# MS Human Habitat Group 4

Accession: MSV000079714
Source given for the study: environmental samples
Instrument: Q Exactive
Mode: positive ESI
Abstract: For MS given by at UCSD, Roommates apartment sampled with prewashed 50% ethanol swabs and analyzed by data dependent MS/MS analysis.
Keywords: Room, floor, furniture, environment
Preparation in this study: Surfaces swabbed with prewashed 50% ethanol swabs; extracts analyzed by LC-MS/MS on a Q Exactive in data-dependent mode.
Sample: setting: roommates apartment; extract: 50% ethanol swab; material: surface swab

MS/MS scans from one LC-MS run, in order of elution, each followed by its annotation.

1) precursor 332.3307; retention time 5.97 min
strong (>30%): 332.3308 [C23H42N+ precursor] 91.0547 [C7H7+]
medium (5-30%): 241.2716 240.2683 [C16H34N+ (loss of C7H8)] 149.0597
weak (<5%): 92.0579
What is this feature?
Composition C23H42N+; not identified further. Estimated probability 1.00.

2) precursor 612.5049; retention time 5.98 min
strong (>30%): 133.0859 89.0602
medium (5-30%): 595.4778 [C32H67O9+ (loss of NH3)] 371.2273 [C16H35O9+] 313.3095 [C20H41O2+] 177.1120 117.0911 [C6H13O2+] 97.1016 [C7H13+] 87.0445 [C4H7O2+] 85.1017 [C6H13+]
weak (<5%): 612.5066 [C32H70NO9+ precursor] 596.4813 447.3467 357.3360 283.1746 221.1381 134.0892 111.1171 99.1171 90.0634 83.0861 [C6H11+]
Annotation?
Ion C32H70NO9+, likely [M+NH4]+ of C32H66O9; structure open. Estimated probability 0.96.
Ranked candidates for C32H66O9 [M+NH4]+: CCCCCCCCCCCCCCCCOCCOCCOCCOCCOCCOCCOCCOCCO, p=0.53; other, p=0.47

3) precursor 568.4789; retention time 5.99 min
strong (>30%): 133.0858 89.0601
medium (5-30%): 551.4513 [C30H63O8+ (loss of NH3)] 327.2008 [C14H31O8+] 177.1119 97.1015 [C7H13+] 85.1017 [C6H13+]
weak (<5%): 552.4544 447.3459 357.3360 313.3094 283.1744 [C12H27O7+] 239.1485 [C10H23O6+] 221.1380 134.0892 117.0912 [C6H13O2+] 111.1170 [C8H15+] 107.0705 [C4H11O3+] 99.1171 [C7H15+] 90.0634 87.0445 [C4H7O2+] 83.0860 [C6H11+]
Best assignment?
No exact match. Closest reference: Polidocanol, CCCCCCCCCCCCOCCOCCOCCOCCOCCOCCOCCOCCOCCO ([M+NH4]+ 600.4681), shifted by -31.9898 (-O2). 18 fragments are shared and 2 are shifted. Formula C30H62O8, [M+NH4]+. The scaffold is a hypothesis.

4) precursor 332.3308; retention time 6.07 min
strong (>30%): 332.3306 [C23H42N+ precursor] 91.0546 [C7H7+]
medium (5-30%): 241.2715 240.2681 [C16H34N+ (loss of C7H8)] 149.0595
weak (<5%): 92.0579
What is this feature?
Composition C23H42N+; not identified further. Class: Benzene and substituted derivatives. Estimated probability 1.00.

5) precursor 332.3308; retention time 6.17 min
strong (>30%): 332.3308 [C23H42N+ precursor] 91.0547 [C7H7+]
medium (5-30%): 241.2715 240.2682 [C16H34N+ (loss of C7H8)]
weak (<5%): 149.0596 107.0705 92.0580 89.0602
Best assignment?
Composition C23H42N+; not identified further. Estimated probability 1.00.

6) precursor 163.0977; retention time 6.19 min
strong (>30%): 163.0977 [C8H11N4+ precursor] 136.0869 [C7H10N3+ (loss of HCN)] 123.0792 122.0715 [C6H8N3+ (loss of C2H3N)] 81.0453 [C4H5N2+ (loss of C4H6N2)]
medium (5-30%): 148.0865 146.0713 [C8H8N3+ (loss of NH3)] 140.0817 131.9743 124.0870 [C6H10N3+ (loss of C2HN)] 123.0919 123.0667 121.0762 [C7H9N2+ (loss of CH2N2)] 121.0636 120.0557 [C6H6N3+ (loss of C2H5N)] 113.9639 107.0606 [C6H7N2+ (loss of C2H4N2)] 105.0338 97.0764 [C5H9N2+ (loss of C3H2N2)] 95.0608 [C5H7N2+ (loss of C3H4N2)] 83.0609 [C4H7N2+ (loss of C4H4N2)] 82.0531
weak (<5%): 147.0913 147.0654 138.1023 137.0909 125.0952 111.0918 111.0797 110.0718 [C5H8N3+ (loss of C3H3N)] 109.0764 [C6H9N2+ (loss of C2H2N2)] 108.0560 98.0717 [C4H8N3+ (loss of C4H3N)] 96.0561 90.9481 80.0374
What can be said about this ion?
Composition C8H11N4+; not identified further. Estimated probability 1.00.

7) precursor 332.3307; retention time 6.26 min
strong (>30%): 332.3309 [C23H42N+ precursor] 91.0547 [C7H7+]
medium (5-30%): 240.2683 [C16H34N+ (loss of C7H8)]
weak (<5%): 241.2716 149.0597 92.0580
Best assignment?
Composition C23H42N+; not identified further. Estimated probability 1.00.

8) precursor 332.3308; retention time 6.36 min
strong (>30%): 332.3308 [C23H42N+ precursor] 91.0547 [C7H7+]
medium (5-30%): 241.2717 240.2683 [C16H34N+ (loss of C7H8)]
weak (<5%): 149.0594 92.0580
Annotation?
Composition C23H42N+; not identified further. Estimated probability 1.00.

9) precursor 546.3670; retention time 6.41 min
strong (>30%): 449.3833 [C25H53O6+ (loss of H3NO3S)] 133.0860 [C6H13O3+] 89.0602 [C4H9O2+]
medium (5-30%): 450.3871 403.2498 239.1486 [C10H23O6+] 177.1120 [C8H17O4+] 151.0965 [C6H15O4+] 134.0894 117.0912 [C6H13O2+] 97.1017 [C7H13+] 85.1017 [C6H13+] 83.0863 [C6H11+]
weak (<5%): 451.3981 449.3265 447.3555 385.2459 299.2992 240.1543 195.1262 111.1183 107.0716 90.0644 87.0455
Annotation?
Ion C25H56NO9S+, likely [M+NH4]+ of C25H52O9S; structure open. Estimated probability 0.93.
Ranked candidates for C25H52O9S [M+NH4]+: CCCCCCCCCCCCCCCOCCOCCOCCOCCOCCOS(=O)(=O)O, p=0.47; other, p=0.53

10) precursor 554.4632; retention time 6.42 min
strong (>30%): 133.0859 89.0602
medium (5-30%): 537.4373 [C29H61O8+ (loss of NH3)] 327.2017 [C14H31O8+] 299.2937 177.1119 117.0913 [C6H13O2+] 97.1018 [C7H13+] 87.0454 85.1017 [C6H13+] 83.0861 [C6H11+]
weak (<5%): 538.4482 447.3546 355.0744 343.3262 283.1789 255.2702 221.1414 134.0908 111.1184 107.0717 99.1181 90.0645
Annotation?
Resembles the [M+NH4]+ spectrum of Polidocanol (CCCCCCCCCCCCOCCOCCOCCOCCOCCOCCOCCOCCOCCO, m/z 600.4681); the precursor differs by -CH2O2. (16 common, 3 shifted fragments) Ion C29H64NO8+, neutral C29H60O8. Treat the relationship as a lead only.

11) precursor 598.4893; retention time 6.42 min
strong (>30%): 133.0859 89.0602
medium (5-30%): 581.4620 [C31H65O9+ (loss of NH3)] 371.2276 [C16H35O9+] 299.2998 177.1120 126.1027 124.0870 117.0913 [C6H13O2+] 97.1027 87.0446 [C4H7O2+] 85.1017 [C6H13+] 85.0765 83.0861 [C6H11+]
weak (<5%): 582.4790 447.3464 343.3245 283.1790 221.1387 211.2452 173.1557 134.0910 125.0724 111.1185 107.0716 90.0643
Best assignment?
Best ion formula, uncertain: C31H68NO9+. Estimated probability 0.75.

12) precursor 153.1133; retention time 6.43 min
strong (>30%): 153.1133 [C7H13N4+ precursor] 112.0873 [C5H10N3+ (loss of C2H3N)] 111.0918 [C6H11N2+ (loss of CH2N2)] 111.0798
medium (5-30%): 137.1071 136.0869 [C7H10N3+ (loss of NH3)] 114.1028 [C5H12N3+ (loss of C2HN)] 113.0898 110.0716 [C5H8N3+ (loss of C2H5N)] 109.0763 [C6H9N2+ (loss of CH4N2)] 97.0764 [C5H9N2+ (loss of C2H4N2)] 95.0608 [C5H7N2+ (loss of C2H6N2)] 85.0765 [C4H9N2+ (loss of C3H4N2)]
weak (<5%): 138.1025 135.0916 126.1026 122.0714 113.1073 113.0713 98.0075 96.0812 94.0657 89.0025 88.0048 83.0609 [C4H7N2+ (loss of C3H6N2)]
What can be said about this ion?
Composition C7H13N4+; not identified further. Estimated probability 1.00.

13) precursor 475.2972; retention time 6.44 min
strong (>30%): 363.1715 [C20H28O4P+] 307.1089 [C16H20O4P+] 251.0464 [C12H12O4P+]
medium (5-30%): 420.2370 419.2341 [C24H36O4P+ (loss of C4H8)] 364.1748 308.1122 252.0497
weak (<5%): 365.1782
Best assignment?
Ion C28H44O4P+, likely [M+H]+ of C28H43O4P; structure open. Estimated probability 0.90.
Ranked candidates for C28H43O4P [M+H]+: bis(2,4-ditert-butylphenyl) hydrogen phosphate, CC(C)(C)c1ccc(OP(=O)(O)Oc2ccc(C(C)(C)C)cc2C(C)(C)C)c(C(C)(C)C)c1, p=0.30; bis(2,6-ditert-butylphenyl) hydrogen phosphate, CC(C)(C)c1cccc(C(C)(C)C)c1OP(=O)(O)Oc1c(C(C)(C)C)cccc1C(C)(C)C, p=0.07; CC(C)(C)CC(C)(C)c1ccc(OP(=O)(O)Oc2ccc(C(C)(C)CC(C)(C)C)cc2)cc1, p=0.04; bis(3,5-ditert-butylphenyl) hydrogen phosphate, CC(C)(C)c1cc(OP(=O)(O)Oc2cc(C(C)(C)C)cc(C(C)(C)C)c2)cc(C(C)(C)C)c1, p=0.03; other, p=0.56

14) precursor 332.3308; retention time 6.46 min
strong (>30%): 332.3308 [C23H42N+ precursor] 91.0547 [C7H7+]
medium (5-30%): 241.2719 240.2683 [C16H34N+ (loss of C7H8)]
weak (<5%): 149.0598 92.0580
Identity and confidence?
Composition C23H42N+; not identified further. Estimated probability 1.00.

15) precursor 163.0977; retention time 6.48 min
strong (>30%): 163.0976 [C8H11N4+ precursor] 136.0869 [C7H10N3+ (loss of HCN)] 123.0791 122.0714 [C6H8N3+ (loss of C2H3N)] 82.0531 81.0452 [C4H5N2+ (loss of C4H6N2)]
medium (5-30%): 148.0865 146.0712 [C8H8N3+ (loss of NH3)] 140.0817 124.0869 [C6H10N3+ (loss of C2HN)] 123.0919 123.0667 121.0762 [C7H9N2+ (loss of CH2N2)] 121.0636 120.0557 [C6H6N3+ (loss of C2H5N)] 107.0607 [C6H7N2+ (loss of C2H4N2)] 105.0338 97.0765 [C5H9N2+ (loss of C3H2N2)] 95.0608 [C5H7N2+ (loss of C3H4N2)] 83.0609 [C4H7N2+ (loss of C4H4N2)]
weak (<5%): 147.0910 147.0659 137.0909 125.0949 113.9638 111.0919 111.0797 110.0715 109.0763 108.0562 105.0443 98.0718 [C4H8N3+ (loss of C4H3N)] 96.0558 80.0374
What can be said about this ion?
Composition C8H11N4+; not identified further. Estimated probability 1.00.

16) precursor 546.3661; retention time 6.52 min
strong (>30%): 449.3835 [C25H53O6+ (loss of H3NO3S)] 133.0859 [C6H13O3+] 89.0601 [C4H9O2+]
medium (5-30%): 450.3854 367.3404 [C24H47S+] 239.1525 [C13H21NO3+•] 177.1144 [C11H15NO+•] 117.0914 [C6H13O2+] 85.1017 [C6H13+]
weak (<5%): 518.4244 447.3482 420.4145 363.1780 355.2865 307.1110 240.1548 221.1392 175.1348 159.1184 151.0979 149.0839 135.1191 128.0833 126.1027 115.0768 111.1184 111.0461 110.0725 109.1027 97.1022 [C7H13+] 95.0864 [C7H11+] 90.0644 87.0451 85.0772 83.0867 81.0711
Annotation?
Composition C25H56NO9S+; not identified further. Estimated probability 0.93.

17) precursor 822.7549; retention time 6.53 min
strong (>30%): 552.5067 551.5027 [C35H67O4+] 550.4905 549.4871 [C35H65O4+] 95.0860 [C7H11+] 81.0704 [C6H9+]
medium (5-30%): 577.5299 523.4745 447.3474 [C28H47O4+] 314.2798 313.2726 239.2368 [C16H31O+] 237.2240 219.2142 175.1348 149.1344 137.1341 135.1169 [C10H15+] 133.0872 123.1170 [C9H15+] 121.1014 [C9H13+] 117.0913 [C6H13O2+] 115.0756 [C6H11O2+] 111.1177 [C8H15+] 111.0806 [C7H11O+] 109.1016 [C8H13+] 107.0868 101.0610 97.1015 [C7H13+] 97.0660 93.0710 89.0609 87.0446 [C4H7O2+] 85.1017 [C6H13+] 83.0861 [C6H11+] 79.0553
What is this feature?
triacylglycerol; TG 48:1; C51H96O6; [M+NH4]+.

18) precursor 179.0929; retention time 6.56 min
strong (>30%): 137.0821 [C6H9N4+ (loss of C2H2O)]
medium (5-30%): 179.0926 [C8H11N4O+ precursor] 162.1021 161.0819 [C8H9N4+ (loss of H2O)] 139.9878 139.0976 139.0612 [C5H7N4O+ (loss of C3H4)] 138.1022 138.0863 136.0869 [C7H10N3+ (loss of HNCO)] 122.0713 [C6H8N3+ (loss of C2H3NO)] 120.0557 [C6H6N3+ (loss of C2H5NO)] 116.9721 112.0872 [C5H10N3+ (loss of C3HNO)] 110.0715 [C5H8N3+ (loss of C3H3NO)] 97.0764 [C5H9N2+ (loss of C3H2N2O)] 96.0559 [C4H6N3+ (loss of C4H5NO)] 95.0608 [C5H7N2+ (loss of C3H4N2O)]
weak (<5%): 164.1178 163.0973 155.9743 152.0821 139.0737 138.0659 [C6H8N3O+ (loss of C2H3N)] 137.1071 134.0710 124.0870 123.0917 121.0761 113.9638 111.9685 111.0918 [C6H11N2+ (loss of C2N2O)] 109.0764 97.0402 83.0609 81.0453
Annotation?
Composition C8H11N4O+; not identified further. Estimated probability 0.96.
